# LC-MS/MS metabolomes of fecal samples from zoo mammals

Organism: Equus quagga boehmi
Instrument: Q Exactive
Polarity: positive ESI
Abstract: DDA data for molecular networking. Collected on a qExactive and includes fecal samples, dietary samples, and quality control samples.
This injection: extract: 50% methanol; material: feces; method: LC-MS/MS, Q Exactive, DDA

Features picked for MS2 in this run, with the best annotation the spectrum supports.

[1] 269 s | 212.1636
33-100%: m/z 149.132 [C11H17+ loss of CH5NO2]	166.159 [C11H20N+ loss of CH2O2]	212.164 [C12H22NO2+ precursor]
8-33%: m/z 67.054 [C5H7+ loss of C7H15NO2]	69.070 [C5H9+ loss of C7H13NO2]	81.070 [C6H9+ loss of C6H13NO2]	83.085 [C6H11+ loss of C6H11NO2]	93.070 [C7H9+ loss of C5H13NO2]	95.085 [C7H11+ loss of C5H11NO2]	97.065 [C6H9O+ loss of C6H13NO]	107.085 [C8H11+ loss of C4H11NO2]	111.080 [C7H11O+ loss of C5H11NO]	114.091 [C6H12NO+ loss of C6H10O]	121.101 [C9H13+ loss of C3H9NO2]	131.002	149.012	159.117 [C12H15+ loss of 2 H2O + NH3]	167.143 [C11H19O+ loss of CH3NO]	184.170 [C11H22NO+ loss of CO]	194.154 [C12H20NO+ loss of H2O]
0-8%: m/z 57.070 [C4H9+ loss of C8H13NO2]	86.060 [C4H8NO+ loss of C8H14O]	100.076 [C5H10NO+ loss of C7H12O]	109.101 [C8H13+ loss of C4H9NO2]	130.958	135.117 [C10H15+ loss of C2H7NO2]	148.969	152.071
Assignment: Composition C12H22NO2+; not identified further.

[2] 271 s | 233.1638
33-100%: m/z 84.081 [C5H10N+ loss of C9H11NO]	233.166 [C14H21N2O+ precursor]
8-33%: m/z 88.076 [C4H10NO+ loss of C10H11N]	106.086	112.076 [C6H10NO+ loss of C8H11N]
0-8%: m/z 86.097 [C5H12N+ loss of C9H9NO]	105.963	107.960	151.950	151.977	171.138	191.972
Assignment: Likely formula C14H20N2O ([M+H]+, ion C14H21N2O+).
Candidates for C14H20N2O [M+H]+, with the chance of each: 10% Cc1cccc(C)c1NC(=O)CN(C)C1CC1 (in silico) | 90% not listed

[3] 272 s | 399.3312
33-100%: m/z 399.332 [C21H43N4O3+ precursor]
8-33%: m/z 312.253 [C18H34NO3+ loss of C3H9N3]	336.264 [C19H34N3O2+ loss of C2H9NO]
0-8%: m/z 72.081 [C4H10N+]	97.076 [C5H9N2+]	98.060 [C5H8NO+]	114.103 [C5H12N3+]	115.087 [C5H11N2O+]	143.118 [C7H15N2O+]	240.196 [C14H26NO2+ loss of C7H17N3O]	293.258 [C18H33N2O+ loss of C3H10N2O2]	294.242 [C18H32NO2+ loss of C3H11N3O]	311.269 [C18H35N2O2+ loss of C3H8N2O]	329.278	354.275 [C19H36N3O3+ loss of C2H7N]	382.305 [C21H40N3O3+ loss of NH3]
Assignment: Likely formula C21H42N4O3 ([M+H]+, ion C21H43N4O3+).

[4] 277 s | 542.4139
33-100%: m/z 228.159 [C12H22NO3+]	298.237 [C17H32NO3+]	542.416 [C29H56N3O6+ precursor]
0-8%: m/z 524.403
Assignment: Likely formula C29H55N3O6 ([M+H]+, ion C29H56N3O6+).

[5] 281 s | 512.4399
33-100%: m/z 364.321 [C23H42NO2+ loss of C6H16N2O2]	494.431 [C29H56N3O3+ loss of H2O]
8-33%: m/z 512.442 [C29H58N3O4+ precursor]
0-8%: m/z 382.332 [C23H44NO3+ loss of C6H14N2O]
Assignment: Likely formula C29H57N3O4 ([M+H]+, ion C29H58N3O4+).

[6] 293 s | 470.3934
33-100%: m/z 326.269 [C19H36NO3+ loss of C7H16N2O]	470.395 [C26H52N3O4+ precursor]
8-33%: m/z 212.201 [C13H26NO+]
0-8%: m/z 452.386	453.369 [C26H49N2O4+ loss of NH3]
Assignment: Ion formula probably C26H52N3O4+.

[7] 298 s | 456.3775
33-100%: m/z 226.216 [C14H28NO+]	456.378 [C25H50N3O4+ precursor]
8-33%: m/z 240.232 [C15H30NO+]
0-8%: m/z 72.081 [C4H10N+]	86.096 [C5H12N+]	140.143 [C9H18N+]	212.201 [C13H26NO+]	228.160 [C12H22NO3+]	271.201 [C14H27N2O3+ loss of C11H23NO]	312.290 [C19H38NO2+ loss of C6H12N2O2]	325.320	341.164	342.348 [C20H44N3O+ loss of C5H6O3]	359.176	438.367
Assignment: Likely formula C25H49N3O4 ([M+H]+, ion C25H50N3O4+). Likely class: Fatty Acyls.
Candidates for C25H49N3O4 [M+H]+, with the chance of each: 18% CCCCCCCCCCC(=O)NCCCCNCCCCCNC(=O)CCCC(=O)O (in silico) | 82% not listed

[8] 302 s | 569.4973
33-100%: m/z 210.185 [C13H24NO+]	325.285 [C19H37N2O2+]	421.378 [C26H49N2O2+ loss of C6H16N2O2]	439.389 [C26H51N2O3+ loss of C6H14N2O]	551.489 [C32H63N4O3+ loss of H2O]
8-33%: m/z 212.201 [C13H26NO+]	228.195 [C13H26NO2+]	397.353 [C22H45N4O2+ loss of C10H20O2]	569.500 [C32H65N4O4+ precursor]
0-8%: m/z 379.343 [C22H43N4O+ loss of C10H22O3]	415.364 [C22H47N4O3+ loss of C10H18O]
Assignment: Ion C32H65N4O4+; neutral C32H64N4O4, RDBE 3; structure open.

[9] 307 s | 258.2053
33-100%: m/z 95.085 [C7H11+ loss of C7H17NO3]	187.148 [C14H19+ loss of H9NO3]	204.175 [C14H22N+ loss of 3 H2O]	240.196 [C14H26NO2+ loss of H2O]
8-33%: m/z 81.070 [C6H9+ loss of C8H19NO3]	93.070 [C7H9+ loss of C7H19NO3]	105.070 [C8H9+ loss of C6H19NO3]	107.086 [C8H11+ loss of C6H17NO3]	109.101 [C8H13+ loss of C6H15NO3]	114.091 [C6H12NO+ loss of C8H16O2]	121.101 [C9H13+ loss of C5H15NO3]	129.091 [C7H13O2+ loss of C7H15NO]	142.123 [C8H16NO+ loss of C6H12O2]	145.101 [C11H13+ loss of C3H15NO3]	149.012	156.175 [C10H22N+ loss of C4H6O3]	163.148 [C12H19+ loss of C2H9NO3]	177.007	177.164 [C13H21+ loss of CH7NO3]	205.159 [C14H21O+ loss of 2 H2O + NH3]	212.201 [C13H26NO+ loss of CH2O2]	222.185 [C14H24NO+ loss of 2 H2O]	223.169 [C14H23O2+ loss of H2O + NH3]
0-8%: m/z 104.107 [C5H14NO+ loss of C9H14O2]	123.081 [C8H11O+ loss of C6H17NO2]	131.085 [C10H11+ loss of C4H17NO3]
Assignment: Composition C14H28NO3+; not identified further.

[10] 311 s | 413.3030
33-100%: m/z 253.195 [C19H25+ loss of C8H16O3]	271.205 [C19H27O+ loss of C8H14O2]	395.294 [C27H39O2+ loss of H2O]
8-33%: m/z 95.085 [C7H11+]	107.086 [C8H11+]	135.117 [C10H15+]	143.086 [C11H11+]	145.101 [C11H13+]	157.101 [C12H13+]	159.117 [C12H15+]	171.117 [C13H15+]	181.122 [C11H17O2+]	215.180 [C16H23+ loss of C11H18O3]	225.164 [C17H21+ loss of C10H20O3]	255.211	287.200 [C19H27O2+ loss of C8H14O]	413.305 [C27H41O3+ precursor]
0-8%: m/z 81.070 [C6H9+]	109.101 [C8H13+]	119.085 [C9H11+]	121.101 [C9H13+]	133.101 [C10H13+]	147.117 [C11H15+]	187.148 [C14H19+]	201.163 [C15H21+]	211.148 [C16H19+]	213.164 [C16H21+]	285.186
Assignment: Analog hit: diosgenin | CC1CCC2(OC1)OC1CC3C4CC=C5CC(O)CCC5(C)C4CCC3(C)C1C2C | [M+H-H2O]+ | delta +15.9949 | +O. Ion formula C27H41O3+. The scaffold is a hypothesis.

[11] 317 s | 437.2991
33-100%: m/z 204.175 [C14H22N+]	267.207 [C15H27N2O2+ loss of C9H14O3]	276.196 [C17H26NO2+ loss of C7H15NO3]	339.228 [C18H31N2O4+ loss of C6H10O]
8-33%: m/z 125.096 [C8H13O+]	275.211	321.217 [C18H29N2O3+ loss of C6H12O2]
0-8%: m/z 71.086 [C5H11+]	97.101 [C7H13+]	99.080 [C6H11O+]	258.185 [C17H24NO+ loss of C7H17NO4]
Assignment: Composition C24H41N2O5+; not identified further.

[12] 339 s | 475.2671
33-100%: m/z 283.169 [C19H23O2+ loss of C8H16O5]	301.179 [C19H25O3+ loss of C8H14O4]
8-33%: m/z 133.102 [C10H13+]	239.180 [C18H23+]	255.173 [C18H23O+]	265.159 [C19H21O+]
0-8%: m/z 95.085 [C7H11+]	99.044 [C5H7O2+]	127.039 [C6H7O3+]	164.170	167.959	237.165	475.264 [C27H39O7+ precursor]
Assignment: Composition C27H39O7+; not identified further.

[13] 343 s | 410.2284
33-100%: m/z 269.211 [C16H29O3+ loss of C2H8NO4P]
8-33%: m/z 62.060 [C2H8NO+]	195.174 [C13H23O+]	238.216 [C15H28NO+ loss of C3H9O6P]
Assignment: Level 3: LPE 13:1 | C18H36NO7P | [M+H]+. The chain is known only by its carbons and double bonds.

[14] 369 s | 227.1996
33-100%: m/z 57.070 [C4H9+ loss of C10H18O2]	69.070 [C5H9+ loss of C9H18O2]	71.086 [C5H11+ loss of C9H16O2]	81.070 [C6H9+ loss of C8H18O2]	83.086 [C6H11+ loss of C8H16O2]	95.086 [C7H11+ loss of C7H16O2]	97.101 [C7H13+ loss of C7H14O2]	107.085 [C8H11+ loss of C6H16O2]	109.101 [C8H13+ loss of C6H14O2]	113.964	121.101 [C9H13+ loss of C5H14O2]	135.117	161.970	163.941	163.964	181.951	191.179 [C14H23+ loss of 2 H2O]
8-33%: m/z 55.055 [C4H7+ loss of C10H20O2]	85.101 [C6H13+ loss of C8H14O2]	93.070 [C7H9+ loss of C7H18O2]	97.065 [C6H9O+ loss of C8H18O]	111.081 [C7H11O+ loss of C7H16O]	111.117 [C8H15+ loss of C6H12O2]	125.096 [C8H13O+ loss of C6H14O]	128.951	139.112 [C9H15O+ loss of C5H12O]	149.133 [C11H17+ loss of C3H10O2]	187.017
Assignment: Composition C14H27O2+; not identified further.

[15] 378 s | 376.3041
33-100%: m/z 118.050 [C4H8NO3+]
8-33%: m/z 72.044 [C3H6NO+]	74.060 [C3H8NO+]	88.039 [C3H6NO2+]	282.279 [C18H36NO+ loss of C2H6O4]	310.273 [C19H36NO2+ loss of CH6O3]	312.290 [C19H38NO2+ loss of CH2O2 + H2O]	340.284 [C20H38NO3+ loss of 2 H2O]
0-8%: m/z 76.039 [C2H6NO2+]	358.295 [C20H40NO4+ loss of H2O]	376.306 [C20H42NO5+ precursor]
Assignment: Composition C20H42NO5+; not identified further. Likely class: Carboxylic acids and derivatives.

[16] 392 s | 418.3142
33-100%: m/z 70.065 [C4H8N+]	208.118 [C8H18NO5+]
8-33%: m/z 116.071 [C5H10NO2+]	162.112 [C7H16NO3+]	418.315 [C22H44NO6+ precursor]
0-8%: m/z 126.884	172.097 [C8H14NO3+]	202.138	372.309
Assignment: Formula C22H43NO6 ([M+H]+), rings plus double bonds: 2. No structure assigned.

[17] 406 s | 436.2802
33-100%: m/z 165.031 [C5H10O4P+]	182.058 [C5H13NO4P+]	311.258 [C19H35O3+ loss of C2H8NO3P]
8-33%: m/z 83.085 [C6H11+]	164.047 [C5H11NO3P+]
0-8%: m/z 69.070 [C5H9+]	97.101 [C7H13+]	121.101 [C9H13+]	137.000 [C3H6O4P+]	400.258
Assignment: Likely formula C21H42NO6P ([M+H]+, ion C21H43NO6P+).

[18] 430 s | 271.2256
33-100%: m/z 69.070 [C5H9+]	71.086 [C5H11+]	83.086 [C6H11+ loss of C10H20O3]	95.085 [C7H11+ loss of C9H20O3]	97.101 [C7H13+ loss of C9H18O3]	99.080 [C6H11O+ loss of C10H20O2]	121.101 [C9H13+ loss of C7H18O3]
8-33%: m/z 55.055 [C4H7+]	57.070 [C4H9+]	67.054 [C5H7+]	81.070 [C6H9+ loss of C10H22O3]	93.070 [C7H9+ loss of C9H22O3]	109.101 [C8H13+ loss of C8H18O3]	111.117 [C8H15+ loss of C8H16O3]	119.085 [C9H11+ loss of C7H20O3]	123.117 [C9H15+ loss of C7H16O3]	133.101 [C10H13+ loss of C6H18O3]	135.117 [C10H15+ loss of C6H16O3]	137.132 [C10H17+ loss of C6H14O3]	147.117 [C11H15+ loss of C5H16O3]	151.148	161.133	217.195 [C16H25+ loss of 3 H2O]	225.221
0-8%: m/z 97.065 [C6H9O+ loss of C10H22O2]	127.112 [C8H15O+ loss of C8H16O2]	165.128	207.210 [C15H27+ loss of CH2O2 + H2O]
Assignment: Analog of FA 18:2;O; mass difference -26.0157, -C2H2. Ion C16H31O3+, neutral C16H30O3. Most simply C2H2 fewer, position undetermined. Treat the relationship as a lead only.

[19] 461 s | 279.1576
33-100%: m/z 149.023 [C8H5O3+ loss of C8H18O]
8-33%: m/z 57.070 [C4H9+]	90.977	95.085 [C7H11+ loss of C9H12O4]
0-8%: m/z 81.070 [C6H9+ loss of C10H14O4]	213.940
Assignment: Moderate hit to Dibutyl phthalate, CCCCOC(=O)c1ccccc1C(=O)OCCCC; C16H22O4 as [M+H]+. The formula is firmer than the structure. Belongs to Benzenoids / Benzene and substituted derivatives.

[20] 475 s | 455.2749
33-100%: m/z 155.010 [C3H8O5P+]
8-33%: m/z 98.984 [H4O4P+]	173.021 [C3H10O6P+]
0-8%: m/z 97.101 [C7H13+]	229.046 [C6H14O7P+]	357.147
Assignment: Likely formula C21H43O8P ([M+H]+, ion C21H44O8P+). Likely class: Glycerophospholipids.
